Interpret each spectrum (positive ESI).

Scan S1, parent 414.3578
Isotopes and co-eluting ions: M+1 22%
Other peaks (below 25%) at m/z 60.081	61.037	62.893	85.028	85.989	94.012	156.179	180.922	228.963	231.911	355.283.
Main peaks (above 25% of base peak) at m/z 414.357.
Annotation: CAR 17:0, C24H47NO4, [M+H]+; acylcarnitine by its class-specific fragments. Eluted at 279 s. Collision energy 23.
Fragment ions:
414.357: C24H48NO4+ precursor
355.283: C21H39O4+ (loss of C3H9N)
85.028: C4H5O2+
60.081: C3H10N+

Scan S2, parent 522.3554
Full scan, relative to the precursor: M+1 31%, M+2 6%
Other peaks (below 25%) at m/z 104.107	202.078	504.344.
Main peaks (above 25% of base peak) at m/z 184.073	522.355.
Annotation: The ion is C26H53NO7P+. Likely class: Glycerophospholipids. Estimated probability 1.00. Eluted at 281 s. Collision energy 23.
Fragment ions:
522.355: C26H53NO7P+ precursor
504.344: C26H51NO6P+ (loss of H2O)
184.073: C5H15NO4P+
104.107: C5H14NO+

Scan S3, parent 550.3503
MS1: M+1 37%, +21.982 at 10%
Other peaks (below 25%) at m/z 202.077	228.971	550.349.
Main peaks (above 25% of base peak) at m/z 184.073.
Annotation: The ion is C27H53NO8P+. Likely class: Glycerophospholipids. Estimated probability 0.95. Eluted at 282 s. Collision energy 23.
Fragment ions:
550.349: C27H53NO8P+ precursor
184.073: C5H15NO4P+
Possible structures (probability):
CCCCCCCCC=CCCCCCCCC(=O)OCC(COP(=O)(O)OCC[N+](C)(C)C)OC=O as [M+H]+, p=10%
CCCCCCCCC=CCCCCCCCC(=O)OC(COC=O)COP(=O)(O)OCC[N+](C)(C)C as [M]+, p=7%
other, p=83%

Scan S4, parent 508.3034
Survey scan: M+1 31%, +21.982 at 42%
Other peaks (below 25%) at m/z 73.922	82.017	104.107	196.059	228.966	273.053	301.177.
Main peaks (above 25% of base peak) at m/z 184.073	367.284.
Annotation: The ion is C24H47NO8P+. Likely class: Glycerophospholipids. Estimated probability 0.97. Eluted at 283 s. Collision energy 23.
Fragment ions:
367.284: C22H39O4+ (loss of C2H8NO4P)
301.177: C12H30O6P+
273.053: C11H14O6P+
184.073: C5H15NO4P+
104.107: C5H14NO+

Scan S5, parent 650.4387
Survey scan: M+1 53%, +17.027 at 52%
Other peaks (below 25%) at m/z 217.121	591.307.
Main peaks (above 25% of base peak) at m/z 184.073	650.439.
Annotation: The ion is C33H65NO9P+. Likely class: Glycerophospholipids. Estimated probability 1.00. Eluted at 291 s. Collision energy 23.
Fragment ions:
650.439: C33H65NO9P+ precursor
184.073: C5H15NO4P+

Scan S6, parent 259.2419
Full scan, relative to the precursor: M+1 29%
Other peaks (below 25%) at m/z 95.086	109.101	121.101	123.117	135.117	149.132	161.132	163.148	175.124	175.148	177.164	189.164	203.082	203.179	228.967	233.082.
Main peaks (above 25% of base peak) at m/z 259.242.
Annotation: The ion is C19H31+. Estimated probability 1.00. Eluted at 297 s. Collision energy 23.
Fragment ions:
259.242: C19H31+ precursor
203.179: C15H23+ (loss of C4H8)
189.164: C14H21+ (loss of C5H10)
177.164: C13H21+ (loss of C6H10)
175.148: C13H19+ (loss of C6H12)
163.148: C12H19+ (loss of C7H12)
161.132: C12H17+ (loss of C7H14)
149.132: C11H17+ (loss of C8H14)
135.117: C10H15+ (loss of C9H16)
123.117: C9H15+ (loss of C10H16)
121.101: C9H13+ (loss of C10H18)
109.101: C8H13+ (loss of C11H18)
95.086: C7H11+ (loss of C12H20)

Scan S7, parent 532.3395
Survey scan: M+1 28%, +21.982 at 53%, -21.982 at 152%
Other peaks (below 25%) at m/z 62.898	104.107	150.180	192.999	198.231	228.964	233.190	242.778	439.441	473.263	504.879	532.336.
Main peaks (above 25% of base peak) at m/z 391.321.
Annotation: Fragments are those of a lysophosphatidylethanolamine. Mass fits LPE 22:3, C27H50NO7P, as [M+H]+. Eluted at 302 s. Collision energy 23.
Fragment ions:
532.336: C27H51NO7P+ precursor
391.321: C25H43O3+ (loss of C2H8NO4P)
233.190: C16H25O+

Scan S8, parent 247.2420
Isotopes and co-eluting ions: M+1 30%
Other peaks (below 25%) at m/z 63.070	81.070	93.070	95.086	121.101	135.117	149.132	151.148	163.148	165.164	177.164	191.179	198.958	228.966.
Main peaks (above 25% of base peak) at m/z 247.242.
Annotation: The ion is C18H31+. Estimated probability 1.00. Eluted at 314 s. Collision energy 23.
Fragment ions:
247.242: C18H31+ precursor
191.179: C14H23+ (loss of C4H8)
177.164: C13H21+ (loss of C5H10)
165.164: C12H21+ (loss of C6H10)
163.148: C12H19+ (loss of C6H12)
151.148: C11H19+ (loss of C7H12)
149.132: C11H17+ (loss of C7H14)
135.117: C10H15+ (loss of C8H16)
121.101: C9H13+ (loss of C9H18)
95.086: C7H11+ (loss of C11H20)
93.070: C7H9+ (loss of C11H22)
81.070: C6H9+ (loss of C12H22)

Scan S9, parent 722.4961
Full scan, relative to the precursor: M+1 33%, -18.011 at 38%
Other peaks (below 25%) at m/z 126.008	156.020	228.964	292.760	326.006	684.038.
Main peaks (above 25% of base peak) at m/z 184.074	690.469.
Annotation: The ion is C37H73NO10P+. Likely class: Glycerophospholipids. Estimated probability 0.98. Eluted at 324 s. Collision energy 23.
Fragment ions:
690.469: C36H69NO9P+ (loss of CH4O)
184.074: C5H15NO4P+

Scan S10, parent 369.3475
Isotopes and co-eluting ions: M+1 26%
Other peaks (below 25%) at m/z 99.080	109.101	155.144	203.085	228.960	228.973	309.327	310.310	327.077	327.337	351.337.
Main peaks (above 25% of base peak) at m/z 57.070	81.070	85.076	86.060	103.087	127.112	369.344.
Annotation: Likely formula C22H44N2O2 ([M+H]+, ion C22H45N2O2+). Estimated probability 0.89. Eluted at 324 s. Collision energy 23.
Fragment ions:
369.344: C22H45N2O2+ precursor
351.337: C22H43N2O+ (loss of H2O)
327.337: C20H43N2O+ (loss of C2H2O)
310.310: C20H40NO+ (loss of C2H5NO)
155.144: C10H19O+
127.112: C8H15O+
109.101: C8H13+
103.087: C4H11N2O+
99.080: C6H11O+
86.060: C4H8NO+
85.076: C4H9N2+
81.070: C6H9+
57.070: C4H9+
Possible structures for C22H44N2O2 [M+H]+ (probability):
CCCCCCCCCCCCCCCCCC(=O)NCCNC(C)=O (in silico), p=19%
other, p=81%

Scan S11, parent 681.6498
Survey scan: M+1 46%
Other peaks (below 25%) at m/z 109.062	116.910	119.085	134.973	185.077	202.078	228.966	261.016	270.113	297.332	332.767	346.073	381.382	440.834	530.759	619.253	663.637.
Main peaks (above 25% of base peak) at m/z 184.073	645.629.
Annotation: The ion is C42H85N2O4+. Estimated probability 0.94. Eluted at 329 s. Collision energy 23.
Fragment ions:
645.629: C42H81N2O2+ (loss of 2 H2O)
184.073: C9H12O4+•
Possible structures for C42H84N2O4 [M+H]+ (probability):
CCCCCCC(O)CCCCCCCCCCC(=O)NCCCCCCNC(=O)CCCCCCCCCCC(O)CCCCCC, p=18%
other, p=82%

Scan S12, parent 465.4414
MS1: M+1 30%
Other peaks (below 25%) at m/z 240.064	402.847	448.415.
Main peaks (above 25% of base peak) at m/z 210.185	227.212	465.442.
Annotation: Ion formula probably C29H57N2O2+. Estimated probability 0.87. Eluted at 330 s. Collision energy 23.
Fragment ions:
465.442: C29H57N2O2+ precursor
448.415: C29H54NO2+ (loss of NH3)
227.212: C13H27N2O+
210.185: C13H24NO+

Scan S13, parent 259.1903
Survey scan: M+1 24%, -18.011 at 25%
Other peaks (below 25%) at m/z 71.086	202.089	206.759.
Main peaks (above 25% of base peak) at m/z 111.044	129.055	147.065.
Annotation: Likely formula C14H26O4 ([M+H]+, ion C14H27O4+). Likely class: Fatty Acyls. Estimated probability 0.97. Eluted at 355 s. Collision energy 23.
Fragment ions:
147.065: C6H11O4+ (loss of C8H16)
129.055: C6H9O3+ (loss of C8H18O)
111.044: C6H7O2+ (loss of C8H20O2)
71.086: C5H11+ (loss of C9H16O4)
Possible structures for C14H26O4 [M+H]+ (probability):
Diisobutyl adipate, CC(C)COC(=O)CCCCC(=O)OCC(C)C, p=29%
dibutyladipate, CCCCOC(=O)CCCCC(=O)OCCCC, p=7%
Mono(2-ethylhexyl) adipate, CCCCC(CC)COC(=O)CCCCC(=O)O, p=5%
other, p=59%

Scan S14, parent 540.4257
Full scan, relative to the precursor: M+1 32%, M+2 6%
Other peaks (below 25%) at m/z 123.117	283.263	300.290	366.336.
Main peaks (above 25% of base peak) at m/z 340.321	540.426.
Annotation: The ion is C31H58NO6+. Likely class: Fatty Acyls. Estimated probability 0.99. Eluted at 358 s. Collision energy 23.
Fragment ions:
540.426: C31H58NO6+ precursor
366.336: C23H44NO2+ (loss of C8H14O4)
340.321: C21H42NO2+
123.117: C9H15+

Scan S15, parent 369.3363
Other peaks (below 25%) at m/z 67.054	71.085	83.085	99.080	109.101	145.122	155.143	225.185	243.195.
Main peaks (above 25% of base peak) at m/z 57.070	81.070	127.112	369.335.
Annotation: The ion is C23H45O3+. Estimated probability 0.99. Eluted at 362 s. Collision energy 23.
Fragment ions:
369.335: C23H45O3+ precursor
225.185: C14H25O2+ (loss of C9H20O)
127.112: C8H15O+
109.101: C8H13+
99.080: C6H11O+
81.070: C6H9+
67.054: C5H7+
57.070: C4H9+

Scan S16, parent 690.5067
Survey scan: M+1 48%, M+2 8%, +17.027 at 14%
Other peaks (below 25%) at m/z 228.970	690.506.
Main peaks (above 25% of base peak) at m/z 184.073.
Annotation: Fragments are those of a phosphatidylcholine. Mass fits PC 29:1, C37H72NO8P, as [M+H]+. Eluted at 385 s. Collision energy 23.
Fragment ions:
690.506: C37H73NO8P+ precursor
184.073: C5H15NO4P+

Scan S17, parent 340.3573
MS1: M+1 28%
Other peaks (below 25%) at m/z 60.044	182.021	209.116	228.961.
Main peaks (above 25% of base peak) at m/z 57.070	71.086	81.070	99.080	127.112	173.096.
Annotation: Ion formula probably C22H46NO+. Estimated probability 0.85. Eluted at 385 s. Collision energy 23.
Fragment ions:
127.112: C8H15O+
99.080: C6H11O+
81.070: C6H9+
71.086: C5H11+
60.044: C2H6NO+
57.070: C4H9+

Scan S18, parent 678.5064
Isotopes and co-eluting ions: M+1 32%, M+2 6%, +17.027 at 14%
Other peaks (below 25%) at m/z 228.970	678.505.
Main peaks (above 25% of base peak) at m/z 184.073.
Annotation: Fragments are those of a phosphatidylcholine. Mass fits PC 28:0, C36H72NO8P, as [M+H]+. Eluted at 388 s. Collision energy 23.
Fragment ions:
678.505: C36H73NO8P+ precursor
184.073: C5H15NO4P+

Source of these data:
Organism or sample type: Homo sapiens
MS platform: Thermo Orbitrap Exploris 240
Strain: HFF-hTERT fibroblasts
Time: 72 hours post infection
Material: cultured fibroblast cells
Treatment: mock infection
Sample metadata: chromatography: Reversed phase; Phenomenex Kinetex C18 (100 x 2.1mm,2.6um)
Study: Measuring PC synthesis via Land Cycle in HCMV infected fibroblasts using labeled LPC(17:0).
